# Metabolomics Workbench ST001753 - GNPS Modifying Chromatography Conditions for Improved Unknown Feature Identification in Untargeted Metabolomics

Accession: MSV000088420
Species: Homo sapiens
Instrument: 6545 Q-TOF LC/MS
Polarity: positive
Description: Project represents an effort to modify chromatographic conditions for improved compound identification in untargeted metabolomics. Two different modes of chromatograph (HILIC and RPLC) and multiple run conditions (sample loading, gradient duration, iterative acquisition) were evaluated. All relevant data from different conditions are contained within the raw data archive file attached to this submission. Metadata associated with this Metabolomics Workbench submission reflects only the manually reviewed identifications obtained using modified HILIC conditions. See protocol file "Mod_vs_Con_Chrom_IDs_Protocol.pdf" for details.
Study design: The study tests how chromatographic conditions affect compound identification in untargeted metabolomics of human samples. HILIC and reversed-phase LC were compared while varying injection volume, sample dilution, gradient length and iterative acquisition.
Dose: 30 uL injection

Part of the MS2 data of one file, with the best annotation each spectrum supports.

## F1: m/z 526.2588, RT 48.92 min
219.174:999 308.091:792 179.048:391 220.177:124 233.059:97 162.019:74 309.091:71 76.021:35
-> Ion C25H40N3O7S+, likely [M+H]+ of C25H39N3O7S; structure open. Likely class: Carboxylic acids and derivatives. (p = 0.95).
Fragment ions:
  219.174 C15H23O+
  308.091 C10H18N3O6S+
  309.091 C14H17N2O4S+
Possible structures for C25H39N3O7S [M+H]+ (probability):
  CC(C)(C)c1cc(CSCC(NC(=O)CCC(N)C(=O)O)C(=O)NCC(=O)O)cc(C(C)(C)C)c1O (30%)
  not listed (70%)

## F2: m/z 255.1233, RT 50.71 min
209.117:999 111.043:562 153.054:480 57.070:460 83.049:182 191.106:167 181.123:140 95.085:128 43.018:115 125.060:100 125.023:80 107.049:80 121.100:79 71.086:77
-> Ion formula probably C13H19O5+. (p = 0.80).
Fragment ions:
  43.018 C2H3O+
  57.070 C4H9+
  71.086 C5H11+
  83.049 C5H7O+
  95.085 C7H11+
  107.049 C7H7O+
  111.043 C6H7O2+
  121.100 C9H13+
  125.023 C6H5O3+
  125.060 C7H9O2+
  153.054 C8H9O3+
  181.123 C11H17O2+ loss of C2H2O3
  191.106 C12H15O2+ loss of CH2O2 + H2O
  209.117 C12H17O3+ loss of CH2O2

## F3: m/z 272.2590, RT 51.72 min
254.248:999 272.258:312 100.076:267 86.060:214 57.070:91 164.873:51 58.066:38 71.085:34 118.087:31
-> Ion C16H34NO2+, likely [M+H]+ of C16H33NO2; structure open. (p = 0.80).
Fragment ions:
  57.070 C4H9+
  86.060 C4H8NO+
  100.076 C5H10NO+
  254.248 C16H32NO+ loss of H2O
  272.258 C16H34NO2+ precursor
Possible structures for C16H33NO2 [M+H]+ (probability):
  CCCCCCCCCCCCN1CCOC(O)C1 (in silico) (11%)
  not listed (89%)

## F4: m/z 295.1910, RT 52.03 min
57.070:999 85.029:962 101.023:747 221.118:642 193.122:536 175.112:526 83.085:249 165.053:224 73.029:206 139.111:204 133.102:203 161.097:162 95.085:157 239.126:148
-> The ion is C17H27O4+. (p = 1.00).
Fragment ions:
  57.070 C4H9+
  73.029 C3H5O2+
  83.085 C6H11+
  85.029 C4H5O2+
  95.085 C7H11+
  101.023 C4H5O3+
  133.102 C10H13+
  139.111 C9H15O+
  161.097 C11H13O+
  175.112 C12H15O+
  193.122 C12H17O2+
  221.118 C13H17O3+ loss of C4H10O

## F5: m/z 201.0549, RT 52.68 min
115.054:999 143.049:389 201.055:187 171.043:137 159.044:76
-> The ion is C12H9O3+. Likely class: Benzodioxoles. (p = 1.00).
Fragment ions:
  115.054 C9H7+ loss of C3H2O3
  143.049 C10H7O+ loss of C2H2O2
  159.044 C10H7O2+ loss of C2H2O
  171.043 C11H7O2+ loss of CH2O
  201.055 C12H9O3+ precursor
Possible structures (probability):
  Piperic Acid, O=C(O)C=CC=Cc1ccc2c(c1)OCO2 as [M+H-H2O]+ (30%)
  4-(1,3-benzodioxol-5-ylmethylidene)cyclobut-2-en-1-one, O=C1C=CC1=Cc1ccc2c(c1)OCO2 as [M+H]+ (3%)
  not listed (67%)

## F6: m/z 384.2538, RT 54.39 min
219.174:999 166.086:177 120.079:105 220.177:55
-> Ion C24H34NO3+, likely [M+H]+ of C24H33NO3; structure open. Likely class: Carboxylic acids and derivatives. (p = 1.00).
Fragment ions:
  166.086 C9H12NO2+
  219.174 C15H23O+
Possible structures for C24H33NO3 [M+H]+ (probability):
  CC(C)(C)c1cc(CNC(Cc2ccccc2)C(=O)O)cc(C(C)(C)C)c1O (in silico) (14%)
  not listed (86%)

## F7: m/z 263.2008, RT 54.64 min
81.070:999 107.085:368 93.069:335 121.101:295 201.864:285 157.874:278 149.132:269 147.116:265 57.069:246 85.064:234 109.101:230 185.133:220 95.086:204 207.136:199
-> The ion is C17H27O2+. (p = 0.99).
Fragment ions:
  57.069 C4H9+
  81.070 C6H9+
  93.069 C7H9+
  95.086 C7H11+
  107.085 C8H11+
  109.101 C8H13+
  121.101 C9H13+
  147.116 C11H15+
  149.132 C11H17+
  185.133 C14H17+ loss of C3H10O2

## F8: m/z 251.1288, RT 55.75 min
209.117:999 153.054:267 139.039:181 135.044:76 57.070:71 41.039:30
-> Ion C14H19O4+, likely [M+H]+ of C14H18O4; structure open. (p = 0.78).
Fragment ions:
  57.070 C4H9+
  135.044 C8H7O2+
  139.039 C7H7O3+
  153.054 C8H9O3+ loss of C6H10O
  209.117 C12H17O3+ loss of C2H2O

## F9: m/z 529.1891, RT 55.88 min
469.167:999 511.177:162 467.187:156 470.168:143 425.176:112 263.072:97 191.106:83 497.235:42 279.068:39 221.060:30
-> Formula only (level 4): ion C23H27FN8O4P+; adduct uncertain.
Fragment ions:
  511.177 C23H25FN8O3P+ loss of H2O

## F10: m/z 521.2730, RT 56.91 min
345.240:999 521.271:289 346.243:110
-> Ion C26H42NaO9+, likely [M+Na]+ of C26H42O9; structure open. (p = 0.97).
Fragment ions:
  345.240 C20H34NaO3+
  521.271 C26H42NaO9+ precursor

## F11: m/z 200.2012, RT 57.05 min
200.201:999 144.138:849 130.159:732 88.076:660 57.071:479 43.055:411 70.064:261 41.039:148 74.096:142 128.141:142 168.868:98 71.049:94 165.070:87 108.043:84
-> Ion C12H26NO+, likely [M+H]+ of C12H25NO; structure open. (p = 0.94).
Fragment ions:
  41.039 C3H5+
  43.055 C3H7+
  57.071 C4H9+
  70.064 C4H8N+
  71.049 C4H7O+
  74.096 C4H12N+
  88.076 C4H10NO+
  130.159 C8H20N+ loss of C4H6O
  144.138 C8H18NO+ loss of C4H8
  200.201 C12H26NO+ precursor
Possible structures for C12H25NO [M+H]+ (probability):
  N,N-dibutylbutanamide, CCCCN(CCCC)C(=O)CCC (47%)
  not listed (53%)

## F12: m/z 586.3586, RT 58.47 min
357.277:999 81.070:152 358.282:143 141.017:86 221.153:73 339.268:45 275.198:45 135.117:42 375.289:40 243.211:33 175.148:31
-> Ion C30H52NO10+, likely [M+NH4]+ of C30H48O10; structure open. Likely class: Steroids and steroid derivatives. (p = 0.96).
Fragment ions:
  81.070 C6H9+
  135.117 C10H15+
  221.153 C14H21O2+
  357.277 C24H37O2+
  375.289 C24H39O3+
Possible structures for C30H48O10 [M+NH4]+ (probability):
  CC(CCC(=O)O)C1CCC2C3C(O)CC4CC(OC5OC(C(=O)O)C(O)C(O)C5O)CCC4(C)C3CCC12C (14%)
  chenodeoxycholoyl-24-O-(beta-glucuronate), CC(CCC(=O)OC1OC(C(=O)O)C(O)C(O)C1O)C1CCC2C3C(O)CC4CC(O)CCC4(C)C3CCC12C (11%)
  hyodeoxycholate 6-O-(beta-glucuronate), CC(CCC(=O)O)C1CCC2C3CC(OC4OC(C(=O)O)C(O)C(O)C4O)C4CC(O)CCC4(C)C3CCC12C (6%)
  deoxycholic acid 3-glucuronide, CC(CCC(=O)O)C1CCC2C3CCC4CC(OC5OC(C(=O)O)C(O)C(O)C5O)CCC4(C)C3CC(O)C12C (5%)
  not listed (64%)

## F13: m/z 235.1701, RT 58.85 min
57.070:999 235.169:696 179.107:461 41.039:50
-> The ion is C15H23O2+. (p = 1.00).
Fragment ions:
  41.039 C3H5+
  57.070 C4H9+
  179.107 C11H15O2+ loss of C4H8
  235.169 C15H23O2+ precursor

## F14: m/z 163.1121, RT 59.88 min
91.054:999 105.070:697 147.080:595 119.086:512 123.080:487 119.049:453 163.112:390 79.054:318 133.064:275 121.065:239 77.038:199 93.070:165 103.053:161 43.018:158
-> The ion is C11H15O+. (p = 1.00).
Fragment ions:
  43.018 C2H3O+
  77.038 C6H5+ loss of C5H10O
  79.054 C6H7+ loss of C5H8O
  91.054 C7H7+ loss of C4H8O
  93.070 C7H9+ loss of C4H6O
  103.053 C8H7+ loss of C3H8O
  105.070 C8H9+ loss of C3H6O
  119.049 C8H7O+ loss of C3H8
  119.086 C9H11+ loss of C2H4O
  121.065 C8H9O+ loss of C3H6
  123.080 C8H11O+ loss of C3H4
  133.064 C9H9O+ loss of C2H6
  147.080 C10H11O+ loss of CH4
  163.112 C11H15O+ precursor

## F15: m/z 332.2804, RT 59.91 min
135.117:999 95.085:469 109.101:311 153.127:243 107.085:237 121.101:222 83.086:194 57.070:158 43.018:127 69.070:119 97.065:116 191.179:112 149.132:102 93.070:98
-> Ion C18H38NO4+, likely [M+NH4]+ of C18H34O4; structure open. (p = 0.88).
Fragment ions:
  43.018 C2H3O+
  57.070 C4H9+
  69.070 C5H9+
  83.086 C6H11+
  93.070 C7H9+
  95.085 C7H11+
  97.065 C6H9O+
  107.085 C8H11+
  109.101 C8H13+
  121.101 C9H13+
  135.117 C10H15+
  149.132 C11H17+
  153.127 C10H17O+
Possible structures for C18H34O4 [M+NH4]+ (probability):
  CC(C)CC(C)(C#CC(C)(CC(C)C)OCCO)OCCO (29%)
  not listed (71%)

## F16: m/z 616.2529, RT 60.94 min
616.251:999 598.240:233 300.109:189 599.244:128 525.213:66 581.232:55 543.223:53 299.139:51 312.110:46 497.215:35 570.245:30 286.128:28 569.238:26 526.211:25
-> Best formula C29H32F3N7O5 as [M+H]+; not identified further.
Fragment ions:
  497.215 C27H28F3N4O2+
  543.223 C28H30F3N4O4+ loss of CH3N3O
  569.238 C28H30F3N7O3+•
  570.245 C28H31F3N7O3+ loss of CH2O2
  581.232 C29H31F2N6O5+ loss of H2FN
  598.240 C29H31F3N7O4+ loss of H2O
  599.244 C29H32F3N7O4+•
  616.251 C29H33F3N7O5+ precursor

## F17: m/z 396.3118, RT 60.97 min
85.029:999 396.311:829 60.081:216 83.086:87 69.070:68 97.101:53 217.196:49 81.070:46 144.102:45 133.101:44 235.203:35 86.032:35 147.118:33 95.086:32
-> The ion is C23H42NO4+. Likely class: Fatty Acyls. (p = 1.00).
Fragment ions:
  60.081 C3H10N+
  69.070 C5H9+
  81.070 C6H9+
  83.086 C6H11+
  85.029 C4H5O2+
  97.101 C7H13+
  133.101 C10H13+
  144.102 C7H14NO2+
  217.196 C16H25+
  396.311 C23H42NO4+ precursor

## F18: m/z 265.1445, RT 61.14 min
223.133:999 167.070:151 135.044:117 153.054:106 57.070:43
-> The ion is C15H21O4+. (p = 1.00).
Fragment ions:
  57.070 C4H9+
  135.044 C8H7O2+
  153.054 C8H9O3+
  167.070 C9H11O3+ loss of C6H10O
  223.133 C13H19O3+ loss of C2H2O

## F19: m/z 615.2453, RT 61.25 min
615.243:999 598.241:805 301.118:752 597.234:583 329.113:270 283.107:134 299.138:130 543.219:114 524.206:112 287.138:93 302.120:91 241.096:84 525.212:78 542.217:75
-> Ion C33H35N4O8+, likely [M+H]+ of C33H34N4O8; structure open. (p = 0.90).
Fragment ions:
  241.096 C14H13N2O2+
  283.107 C16H15N2O3+
  287.138 C16H19N2O3+
  299.138 C17H19N2O3+
  301.118 C16H17N2O4+
  329.113 C17H17N2O5+
  524.206 C32H30NO6+ loss of CH5N3O2
  525.212 C30H29N4O5+ loss of C3H6O3
  542.217 C32H32NO7+ loss of CH3N3O
  597.234 C33H33N4O7+ loss of H2O
  598.241 C33H34N4O7+•
  615.243 C33H35N4O8+ precursor

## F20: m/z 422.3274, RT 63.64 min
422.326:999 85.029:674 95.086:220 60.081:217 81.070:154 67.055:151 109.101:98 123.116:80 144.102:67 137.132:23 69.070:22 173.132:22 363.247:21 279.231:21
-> The ion is C25H44NO4+. Likely class: Fatty Acyls. (p = 1.00).
Fragment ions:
  60.081 C3H10N+
  67.055 C5H7+
  81.070 C6H9+
  85.029 C4H5O2+
  95.086 C7H11+
  109.101 C8H13+
  123.116 C9H15+
  144.102 C7H14NO2+
  422.326 C25H44NO4+ precursor

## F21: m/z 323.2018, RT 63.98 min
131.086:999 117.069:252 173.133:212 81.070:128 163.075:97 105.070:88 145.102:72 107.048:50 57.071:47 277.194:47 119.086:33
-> The ion is C22H27O2+. (p = 0.99).
Fragment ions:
  81.070 C6H9+
  105.070 C8H9+
  117.069 C9H9+
  131.086 C10H11+
  145.102 C11H13+
  163.075 C10H11O2+
  173.133 C13H17+
  277.194 C21H25+ loss of CH2O2

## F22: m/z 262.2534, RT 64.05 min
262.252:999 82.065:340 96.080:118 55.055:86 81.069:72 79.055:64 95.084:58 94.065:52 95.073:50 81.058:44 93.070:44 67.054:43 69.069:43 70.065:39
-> The ion is C18H32N+. (p = 0.97).
Fragment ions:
  55.055 C4H7+
  67.054 C5H7+
  69.069 C5H9+
  70.065 C4H8N+
  79.055 C6H7+
  82.065 C5H8N+
  93.070 C7H9+
  94.065 C6H8N+
  96.080 C6H10N+
  262.252 C18H32N+ precursor

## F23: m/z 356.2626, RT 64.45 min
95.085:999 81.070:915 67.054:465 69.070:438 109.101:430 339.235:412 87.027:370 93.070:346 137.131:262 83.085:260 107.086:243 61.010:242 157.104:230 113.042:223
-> Formula only (level 4): C20H37NO2S, [M+H]+.
Fragment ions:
  61.010 C2H5S+
  67.054 C5H7+
  69.070 C5H9+
  81.070 C6H9+
  83.085 C6H11+
  87.027 C4H7S+
  93.070 C7H9+
  95.085 C7H11+
  107.086 C8H11+
  109.101 C8H13+
  113.042 C6H9S+
  157.104 C9H17S+
  339.235 C20H35O2S+ loss of NH3

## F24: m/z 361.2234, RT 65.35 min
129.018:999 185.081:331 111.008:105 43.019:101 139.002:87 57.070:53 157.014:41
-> [M+H]+, C18H32O7, CCCCOC(=O)CC(O)(CC(=O)OCCCC)C(=O)OCCCC, Tributyl citrate [level 2]. Belongs to Organic acids and derivatives / Carboxylic acids and derivatives.
Fragment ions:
  43.019 C2H3O+
  57.070 C4H9+
  111.008 C5H3O3+
  129.018 C5H5O4+
  157.014 C6H5O5+
  185.081 C9H13O4+

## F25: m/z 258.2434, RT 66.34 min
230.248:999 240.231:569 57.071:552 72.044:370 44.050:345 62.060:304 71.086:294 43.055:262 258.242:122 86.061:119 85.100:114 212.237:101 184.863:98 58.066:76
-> Ion C15H32NO2+, likely [M+H]+ of C15H31NO2; structure open. (p = 0.90).
Fragment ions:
  43.055 C3H7+
  44.050 C2H6N+
  57.071 C4H9+
  58.066 C3H8N+
  62.060 C2H8NO+
  71.086 C5H11+
  72.044 C3H6NO+
  85.100 C6H13+
  86.061 C4H8NO+
  212.237 C14H30N+ loss of CH2O2
  230.248 C14H32NO+ loss of CO
  240.231 C15H30NO+ loss of H2O
  258.242 C15H32NO2+ precursor
Possible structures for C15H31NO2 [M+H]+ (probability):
  CCCCCCCCCCCCN(C=O)CCO (in silico) (20%)
  not listed (80%)

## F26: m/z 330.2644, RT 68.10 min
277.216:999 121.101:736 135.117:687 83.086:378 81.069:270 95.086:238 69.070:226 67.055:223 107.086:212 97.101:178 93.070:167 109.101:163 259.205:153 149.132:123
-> Ion C18H36NO4+, likely [M+NH4]+ of C18H32O4; structure open. (p = 0.92).
Fragment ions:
  67.055 C5H7+
  69.070 C5H9+
  81.069 C6H9+
  83.086 C6H11+
  93.070 C7H9+
  95.086 C7H11+
  97.101 C7H13+
  107.086 C8H11+
  109.101 C8H13+
  121.101 C9H13+
  135.117 C10H15+
  149.132 C11H17+
  259.205 C18H27O+ loss of H9NO3
  277.216 C18H29O2+ loss of 2 H2O + NH3

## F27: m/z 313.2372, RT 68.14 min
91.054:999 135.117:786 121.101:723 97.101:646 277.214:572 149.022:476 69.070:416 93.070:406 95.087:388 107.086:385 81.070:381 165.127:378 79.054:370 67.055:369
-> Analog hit: FA 18:2;O | [M+H]+ | delta +15.9949 | +O. Likely C18H32O4, observed as [M+H]+. The scaffold is a hypothesis.
Fragment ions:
  67.055 C5H7+
  69.070 C5H9+
  79.054 C6H7+
  81.070 C6H9+
  91.054 C7H7+
  93.070 C7H9+
  97.101 C7H13+
  107.086 C8H11+
  121.101 C9H13+
  135.117 C10H15+
  165.127 C11H17O+

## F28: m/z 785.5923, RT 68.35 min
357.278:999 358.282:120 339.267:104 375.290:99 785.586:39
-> The ion is C48H81O8+. Likely class: Steroids and steroid derivatives. (p = 0.99).
Fragment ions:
  339.267 C24H35O+
  357.278 C24H37O2+
  375.290 C24H39O3+
  785.586 C48H81O8+ precursor
Possible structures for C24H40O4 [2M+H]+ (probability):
  Deoxycholic acid, CC(CCC(=O)O)C1CCC2C3CCC4CC(O)CCC4(C)C3CC(O)C12C (30%)
  not listed (70%)

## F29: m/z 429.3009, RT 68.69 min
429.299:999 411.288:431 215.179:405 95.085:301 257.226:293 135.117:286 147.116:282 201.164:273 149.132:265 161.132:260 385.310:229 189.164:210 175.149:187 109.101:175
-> The ion is C27H41O4+. Likely class: Steroids and steroid derivatives. (p = 0.98).
Fragment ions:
  95.085 C7H11+
  109.101 C8H13+
  135.117 C10H15+
  147.116 C11H15+
  149.132 C11H17+
  161.132 C12H17+
  175.149 C13H19+
  189.164 C14H21+
  201.164 C15H21+
  215.179 C16H23+
  257.226 C19H29+
  385.310 C26H41O2+ loss of CO2
  411.288 C27H39O3+ loss of H2O
  429.299 C27H41O4+ precursor

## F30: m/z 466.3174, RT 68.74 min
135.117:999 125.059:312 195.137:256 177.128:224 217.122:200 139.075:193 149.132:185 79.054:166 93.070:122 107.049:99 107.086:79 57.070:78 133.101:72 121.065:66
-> The ion is C26H44NO6+. (p = 0.91).
Fragment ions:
  57.070 C4H9+
  79.054 C6H7+
  93.070 C7H9+
  107.049 C7H7O+
  107.086 C8H11+
  121.065 C8H9O+
  125.059 C7H9O2+
  133.101 C10H13+
  135.117 C10H15+
  139.075 C8H11O2+
  149.132 C11H17+
  177.128 C12H17O+
  195.137 C12H19O2+
  217.122 C14H17O2+

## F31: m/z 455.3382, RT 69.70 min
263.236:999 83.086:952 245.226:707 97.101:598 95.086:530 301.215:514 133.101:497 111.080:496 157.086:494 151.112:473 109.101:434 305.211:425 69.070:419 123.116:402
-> C26H47O6+ fits the precursor and fragments; [M+H]+ of C26H46O6. Structure not assigned.
Fragment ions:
  69.070 C5H9+
  83.086 C6H11+
  95.086 C7H11+
  97.101 C7H13+
  109.101 C8H13+
  111.080 C7H11O+
  123.116 C9H15+
  133.101 C10H13+
  151.112 C10H15O+
  157.086 C8H13O3+
  245.226 C18H29+
  263.236 C18H31O+

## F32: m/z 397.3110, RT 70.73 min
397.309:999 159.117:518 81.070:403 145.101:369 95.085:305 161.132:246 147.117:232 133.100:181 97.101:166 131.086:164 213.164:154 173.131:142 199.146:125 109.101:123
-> The ion is C27H41O2+. Likely class: Steroids and steroid derivatives. (p = 1.00).
Fragment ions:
  81.070 C6H9+
  95.085 C7H11+
  97.101 C7H13+
  109.101 C8H13+
  131.086 C10H11+
  133.100 C10H13+
  145.101 C11H13+
  147.117 C11H15+
  159.117 C12H15+
  161.132 C12H17+
  213.164 C16H21+
  397.309 C27H41O2+ precursor
Possible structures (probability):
  3beta,7alpha-Dihydroxy-5-cholestenoate, CC(CCCC(C)C1CCC2C3C(O)C=C4CC(O)CCC4(C)C3CCC12C)C(=O)O as [M+H-2H2O]+ (22%)
  CC(CCCC(C)C1CCC2C3C=CC4=CC(O)CCC4(C)C3CCC12C)C(=O)O as [M+H-H2O]+ (4%)
  3beta,4beta-dihydroxycholest-5-en-26-oate, CC(CCCC(C)C1CCC2C3CC=C4C(O)C(O)CCC4(C)C3CCC12C)C(=O)O as [M+H-2H2O]+ (4%)
  not listed (70%)

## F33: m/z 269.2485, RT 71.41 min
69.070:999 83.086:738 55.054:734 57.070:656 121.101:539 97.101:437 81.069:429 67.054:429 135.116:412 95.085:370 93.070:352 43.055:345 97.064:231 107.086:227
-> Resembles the [M+H-H2O]+ spectrum of MG 16:1 (m/z 311.2581); the precursor differs by -C2H2O. That gives C17H33O2+.
Fragment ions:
  43.055 C3H7+
  55.054 C4H7+
  57.070 C4H9+
  67.054 C5H7+
  69.070 C5H9+
  81.069 C6H9+
  83.086 C6H11+
  93.070 C7H9+
  95.085 C7H11+
  97.064 C6H9O+
  97.101 C7H13+
  107.086 C8H11+
  121.101 C9H13+
  135.116 C10H15+
